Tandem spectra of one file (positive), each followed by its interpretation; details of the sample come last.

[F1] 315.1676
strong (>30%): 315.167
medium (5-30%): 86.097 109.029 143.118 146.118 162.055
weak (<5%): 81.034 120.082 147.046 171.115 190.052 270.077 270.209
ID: C16H24N2NaO3+; most likely C16H24N2O3 as [M+Na]+. No structure assigned. Class: Carboxylic acids and derivatives. Another ion of the same compound would help confirm this. tR 2.8 min.
Peak assignments: 315.167 C16H24N2NaO3+ precursor; 162.055 C9H8NO2+; 146.118 C7H16NO2+; 143.118 C7H15N2O+; 109.029 C6H5O2+; 86.097 C5H12N+; 81.034 C5H5O+

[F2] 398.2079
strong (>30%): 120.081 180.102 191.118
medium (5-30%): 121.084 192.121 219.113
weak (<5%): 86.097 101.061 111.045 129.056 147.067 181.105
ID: C22H28N3O4+; most likely C22H27N3O4 as [M+H]+. No structure assigned. tR 3.1 min.
Peak assignments: 219.113 C12H15N2O2+; 191.118 C11H15N2O+; 180.102 C10H14NO2+; 120.081 C8H10N+
Ranked candidates for C22H27N3O4 [M+H]+: COC(=O)C(Cc1ccccc1)NC(=O)C(Cc1ccccc1)NC(=O)C(C)N (in silico): 0.16; COC(=O)C(Cc1ccccc1)NC(=O)C(C)NC(=O)C(N)Cc1ccccc1 (in silico): 0.05; something else: 0.79

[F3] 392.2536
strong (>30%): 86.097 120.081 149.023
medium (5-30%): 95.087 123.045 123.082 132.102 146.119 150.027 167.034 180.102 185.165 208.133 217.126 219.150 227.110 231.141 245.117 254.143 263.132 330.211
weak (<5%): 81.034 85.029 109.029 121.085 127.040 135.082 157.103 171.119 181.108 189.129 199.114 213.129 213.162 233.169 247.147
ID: C21H34N3O4+; most likely C21H33N3O4 as [M+H]+. No structure assigned. Class: Polypeptides. tR 3.2 min.
Peak assignments: 247.147 C19H19+; 245.117 C15H17O3+; 219.150 C13H19N2O+; 213.129 C15H17O+; 208.133 C12H18NO2+; 185.165 C10H21N2O+; 180.102 C10H14NO2+; 167.034 C8H7O4+; 149.023 C8H5O3+; 132.102 C6H14NO2+; 120.081 C8H10N+; 95.087 C7H11+; 86.097 C5H12N+; 85.029 C4H5O2+
Ranked candidates for C21H33N3O4 [M+H]+: COC(=O)C(Cc1ccccc1)NC(=O)C(NC(=O)C(N)CC(C)C)C(C)C (in silico): 0.11; something else: 0.89

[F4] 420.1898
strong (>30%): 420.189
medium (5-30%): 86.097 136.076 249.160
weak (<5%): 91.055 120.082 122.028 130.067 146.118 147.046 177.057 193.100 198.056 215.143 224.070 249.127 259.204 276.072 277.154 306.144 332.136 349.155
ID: C22H27N3NaO4+; most likely C22H27N3O4 as [M+Na]+. No structure assigned. Another ion of the same compound would help confirm this. tR 3.1 min.
Peak assignments: 420.189 C22H27N3NaO4+ precursor; 277.154 C15H21N2O3+; 249.160 C14H21N2O2+; 249.127 C18H17O+; 224.070 C14H10NO2+; 215.143 C15H19O+; 198.056 C12H8NO2+; 146.118 C7H16NO2+; 136.076 C8H10NO+; 91.055 C7H7+; 86.097 C5H12N+

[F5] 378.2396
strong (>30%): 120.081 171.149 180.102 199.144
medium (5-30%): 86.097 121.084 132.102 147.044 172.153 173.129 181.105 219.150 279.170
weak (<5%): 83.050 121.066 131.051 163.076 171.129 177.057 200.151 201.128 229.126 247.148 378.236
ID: C20H32N3O4+; most likely C20H31N3O4 as [M+H]+. No structure assigned. tR 2.9 min.
Peak assignments: 378.236 C20H32N3O4+ precursor; 279.170 C15H23N2O3+ loss of C5H9NO; 219.150 C13H19N2O+; 199.144 C10H19N2O2+; 180.102 C10H14NO2+; 173.129 C8H17N2O2+; 171.149 C9H19N2O+; 163.076 C10H11O2+; 147.044 C9H7O2+; 132.102 C6H14NO2+; 120.081 C8H10N+; 86.097 C5H12N+
Ranked candidates for C20H31N3O4 [M+H]+: COC(=O)C(Cc1ccccc1)NC(=O)C(NC(=O)C(N)C(C)C)C(C)C (in silico): 0.21; something else: 0.79

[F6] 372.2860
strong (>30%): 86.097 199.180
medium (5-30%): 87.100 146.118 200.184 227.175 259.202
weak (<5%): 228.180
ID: C19H38N3O4+; most likely C19H37N3O4 as [M+H]+. No structure assigned. tR 3.2 min.
Peak assignments: 259.202 C13H27N2O3+; 227.175 C12H23N2O2+; 199.180 C11H23N2O+; 146.118 C7H16NO2+; 86.097 C5H12N+

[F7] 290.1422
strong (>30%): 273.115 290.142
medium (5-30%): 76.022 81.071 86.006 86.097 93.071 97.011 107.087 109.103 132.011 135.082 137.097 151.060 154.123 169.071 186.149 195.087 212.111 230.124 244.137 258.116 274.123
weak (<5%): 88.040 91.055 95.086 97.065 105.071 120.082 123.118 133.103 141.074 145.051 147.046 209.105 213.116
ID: C13H24NO4S+; most likely C13H23NO4S as [M+H]+. No structure assigned. Class: Carboxylic acids and derivatives. tR 2.9 min.
Peak assignments: 290.142 C13H24NO4S+ precursor; 273.115 C13H21O4S+ loss of NH3; 258.116 C12H20NO3S+ loss of CH4O; 244.137 C12H22NO2S+ loss of CH2O2; 212.111 C11H18NOS+ loss of C2H6O3; 186.149 C10H20NO2+; 154.123 C9H16NO+; 132.011 C4H6NO2S+; 123.118 C9H15+; 120.082 C8H10N+; 105.071 C8H9+; 97.065 C6H9O+; 97.011 C5H5S+; 95.086 C7H11+; 93.071 C7H9+; 91.055 C7H7+; 88.040 C3H6NO2+; 86.097 C5H12N+; 86.006 C3H4NS+; 81.071 C6H9+; 76.022 C2H6NS+
Ranked candidates for C13H23NO4S [M+H]+: COC(=O)CCCCCCCC1NC(C(=O)O)CS1 (in silico): 0.19; something else: 0.81

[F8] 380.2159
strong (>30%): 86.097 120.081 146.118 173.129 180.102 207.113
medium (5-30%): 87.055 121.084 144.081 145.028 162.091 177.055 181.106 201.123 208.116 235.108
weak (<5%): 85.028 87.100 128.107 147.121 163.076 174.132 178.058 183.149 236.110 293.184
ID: C19H30N3O5+; most likely C19H29N3O5 as [M+H]+. No structure assigned. tR 2.9 min.
Peak assignments: 235.108 C12H15N2O3+; 207.113 C11H15N2O2+; 201.123 C9H17N2O3+; 180.102 C10H14NO2+; 177.055 C10H9O3+; 173.129 C8H17N2O2+; 162.091 C10H12NO+; 146.118 C7H16NO2+; 145.028 C9H5O2+; 144.081 C10H10N+; 120.081 C8H10N+; 87.055 C3H7N2O+; 86.097 C5H12N+
Ranked candidates for C19H29N3O5 [M+H]+: COC(=O)C(CC(C)C)NC(=O)C(Cc1ccccc1)NC(=O)C(N)CO (in silico): 0.14; CCC(C)C(NC(=O)C(Cc1ccccc1)NC(=O)C(N)CO)C(=O)OC (in silico): 0.09; something else: 0.77

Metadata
Sample origin: Zea mays with Bacillus subtilis
Mass spectrometer: Q-Exactive
Preparation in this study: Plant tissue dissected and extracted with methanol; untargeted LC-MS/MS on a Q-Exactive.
Material: corn plant tissue
Treatment: Bacillus subtilis inoculation
Extract: methanol
Title: Corn-Bacillus Interaction V
